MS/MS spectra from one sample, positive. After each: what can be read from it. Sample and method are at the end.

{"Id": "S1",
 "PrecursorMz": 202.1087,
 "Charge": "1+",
 "ions": [[79.029, 7.0, "C4H3N2+"], [93.045, 10.6, "C5H5N2+"], [95.061, 2.9], [119.060, 3.0], [120.056, 23.2, "C6H6N3+ loss of C4H6N2"], [121.064, 6.4], [129.147, 3.4], [134.071, 7.6, "C7H8N3+ loss of C3H4N2"], [136.087, 3.0], [161.082, 100.0, "C8H9N4+ loss of C2H3N"], [162.090, 6.0], [175.098, 5.8, "C9H11N4+ loss of HCN"], [179.093, 20.5], [202.109, 50.6, "precursor"]]}
Call: Ion formula C10H12N5+; adduct and structure open. tR 430 s.

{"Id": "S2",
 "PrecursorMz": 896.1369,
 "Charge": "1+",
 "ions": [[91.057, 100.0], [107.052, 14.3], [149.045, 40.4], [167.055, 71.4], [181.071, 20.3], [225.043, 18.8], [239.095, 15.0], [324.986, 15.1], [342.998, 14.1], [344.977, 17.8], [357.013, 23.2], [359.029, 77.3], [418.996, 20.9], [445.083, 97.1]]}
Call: Not annotated. tR 422 s.

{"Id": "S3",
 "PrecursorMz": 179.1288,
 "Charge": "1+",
 "ions": [[95.060, 24.8, "C5H7N2+ loss of C4H8N2"], [97.040, 5.5], [97.076, 7.7, "C5H9N2+ loss of C4H6N2"], [110.072, 6.2, "C5H8N3+ loss of C4H7N"], [111.092, 5.1, "C6H11N2+ loss of C3H4N2"], [120.056, 5.0, "C6H6N3+ loss of C3H9N"], [121.077, 5.6, "C7H9N2+ loss of C2H6N2"], [136.087, 8.1, "C7H10N3+ loss of C2H5N"], [137.082, 100.0, "C6H9N4+ loss of C3H6"], [138.086, 5.0], [138.102, 10.7, "C7H12N3+ loss of C2H3N"], [162.086, 5.1], [162.103, 8.8, "C9H12N3+ loss of NH3"], [179.129, 25.5, "precursor"]]}
Call: Ion formula C9H15N4+; adduct and structure open. tR 423 s.

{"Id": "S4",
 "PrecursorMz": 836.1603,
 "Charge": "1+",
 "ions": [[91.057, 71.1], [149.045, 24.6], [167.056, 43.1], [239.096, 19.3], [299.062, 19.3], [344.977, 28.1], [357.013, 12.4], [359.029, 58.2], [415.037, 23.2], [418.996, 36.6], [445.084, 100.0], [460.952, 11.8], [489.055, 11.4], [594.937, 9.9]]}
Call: Not annotated. tR 430 s.

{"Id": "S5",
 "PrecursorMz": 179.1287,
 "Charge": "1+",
 "ions": [[81.045, 5.8, "C4H5N2+ loss of C5H10N2"], [95.060, 28.7, "C5H7N2+ loss of C4H8N2"], [97.040, 5.9], [97.076, 12.4, "C5H9N2+ loss of C4H6N2"], [110.071, 7.8, "C5H8N3+ loss of C4H7N"], [111.092, 7.1, "C6H11N2+ loss of C3H4N2"], [120.056, 6.5, "C6H6N3+ loss of C3H9N"], [136.087, 10.2, "C7H10N3+ loss of C2H5N"], [137.082, 100.0, "C6H9N4+ loss of C3H6"], [138.087, 5.6], [138.103, 15.5, "C7H12N3+ loss of C2H3N"], [162.086, 6.3], [162.103, 14.5, "C9H12N3+ loss of NH3"], [179.129, 37.4, "precursor"]]}
Call: Ion formula C9H15N4+; adduct and structure open. tR 429 s.

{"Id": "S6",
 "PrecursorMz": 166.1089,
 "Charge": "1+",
 "ions": [[124.087, 14.7, "C6H10N3+ loss of CH2N2"], [125.082, 100.0, "C5H9N4+ loss of C2H3N"], [149.082, 18.0, "C7H9N4+ loss of NH3"], [166.109, 33.5, "precursor"]]}
Call: Ion formula C7H12N5+; adduct and structure open. tR 425 s.

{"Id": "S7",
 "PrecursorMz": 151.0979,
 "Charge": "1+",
 "ions": [[81.045, 17.4, "C4H5N2+ loss of C3H6N2"], [83.061, 11.5, "C4H7N2+ loss of C3H4N2"], [84.056, 3.4, "C3H6N3+ loss of C4H5N"], [93.045, 11.0, "C5H5N2+ loss of C2H6N2"], [95.061, 3.2, "C5H7N2+ loss of C2H4N2"], [107.061, 3.3, "C6H7N2+ loss of CH4N2"], [109.076, 11.1, "C6H9N2+ loss of CH2N2"], [110.071, 67.5, "C5H8N3+ loss of C2H3N"], [111.056, 3.1], [111.079, 72.1], [122.071, 7.6, "C6H8N3+ loss of CH3N"], [124.087, 19.8, "C6H10N3+ loss of HCN"], [134.071, 31.1, "C7H8N3+ loss of NH3"], [151.098, 100.0, "precursor"]]}
Call: Ion formula C7H11N4+; adduct and structure open. tR 426 s.

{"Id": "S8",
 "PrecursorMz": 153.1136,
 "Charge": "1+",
 "ions": [[83.060, 3.1], [85.076, 10.4, "C4H9N2+ loss of C3H4N2"], [95.060, 25.5, "C5H7N2+ loss of C2H6N2"], [109.076, 7.4, "C6H9N2+ loss of CH4N2"], [110.071, 27.8, "C5H8N3+ loss of C2H5N"], [111.067, 4.0], [111.079, 16.3], [111.092, 23.9, "C6H11N2+ loss of CH2N2"], [112.087, 100.0, "C5H10N3+ loss of C2H3N"], [113.095, 2.0], [126.103, 3.5], [136.087, 41.5, "C7H10N3+ loss of NH3"], [153.113, 63.8, "precursor"]]}
Call: Ion formula C7H13N4+; adduct and structure open. tR 426 s.

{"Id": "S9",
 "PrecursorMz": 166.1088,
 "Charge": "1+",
 "ions": [[124.087, 10.4, "C6H10N3+ loss of CH2N2"], [125.082, 100.0, "C5H9N4+ loss of C2H3N"], [149.082, 16.9, "C7H9N4+ loss of NH3"], [166.109, 33.4, "precursor"]]}
Call: Ion formula C7H12N5+; adduct and structure open. tR 431 s.

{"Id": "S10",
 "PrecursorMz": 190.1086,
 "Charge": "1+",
 "ions": [[80.050, 11.4, "C5H6N+"], [85.040, 4.9], [107.060, 6.2, "C6H7N2+ loss of C3H5N3"], [108.056, 13.1, "C5H6N3+ loss of C4H6N2"], [110.071, 5.9, "C5H8N3+ loss of C4H4N2"], [122.071, 10.0, "C6H8N3+ loss of C3H4N2"], [124.087, 7.4, "C6H10N3+ loss of C3H2N2"], [132.056, 6.8, "C7H6N3+ loss of C2H6N2"], [148.087, 8.5, "C8H10N3+ loss of CH2N2"], [149.082, 100.0, "C7H9N4+ loss of C2H3N"], [150.090, 10.4], [163.098, 8.0, "C8H11N4+ loss of HCN"], [173.082, 23.7, "C9H9N4+ loss of NH3"], [190.108, 39.4, "precursor"]]}
Call: Ion formula C9H12N5+; adduct and structure open. tR 426 s.

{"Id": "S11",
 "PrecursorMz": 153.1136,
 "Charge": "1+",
 "ions": [[83.061, 3.0], [85.076, 12.6, "C4H9N2+ loss of C3H4N2"], [95.060, 23.1, "C5H7N2+ loss of C2H6N2"], [97.076, 2.8], [109.076, 6.5, "C6H9N2+ loss of CH4N2"], [110.071, 33.3, "C5H8N3+ loss of C2H5N"], [111.068, 3.4], [111.080, 15.8], [111.092, 25.9, "C6H11N2+ loss of CH2N2"], [112.051, 2.4], [112.087, 100.0, "C5H10N3+ loss of C2H3N"], [126.103, 3.7], [136.087, 37.8, "C7H10N3+ loss of NH3"], [153.113, 63.9, "precursor"]]}
Call: Ion formula C7H13N4+; adduct and structure open. tR 420 s.

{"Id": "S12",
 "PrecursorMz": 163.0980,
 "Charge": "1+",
 "ions": [[81.045, 39.5, "C4H5N2+ loss of C4H6N2"], [82.053, 41.5], [95.060, 10.3, "C5H7N2+ loss of C3H4N2"], [97.076, 10.2, "C5H9N2+ loss of C3H2N2"], [98.071, 2.8], [110.072, 2.1], [121.076, 3.8, "C7H9N2+ loss of CH2N2"], [122.071, 93.4, "C6H8N3+ loss of C2H3N"], [123.079, 42.9], [136.087, 29.1, "C7H10N3+ loss of HCN"], [140.082, 21.8], [146.072, 4.2, "C8H8N3+ loss of NH3"], [163.098, 100.0, "precursor"]]}
Call: Ion formula C8H11N4+; adduct and structure open. tR 425 s.

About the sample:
Acquired on: Q Exactive
Study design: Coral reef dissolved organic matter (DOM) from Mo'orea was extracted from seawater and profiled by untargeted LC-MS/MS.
Method: Q Exactive LC-MS/MS, PPL extract
Run type: blank
Data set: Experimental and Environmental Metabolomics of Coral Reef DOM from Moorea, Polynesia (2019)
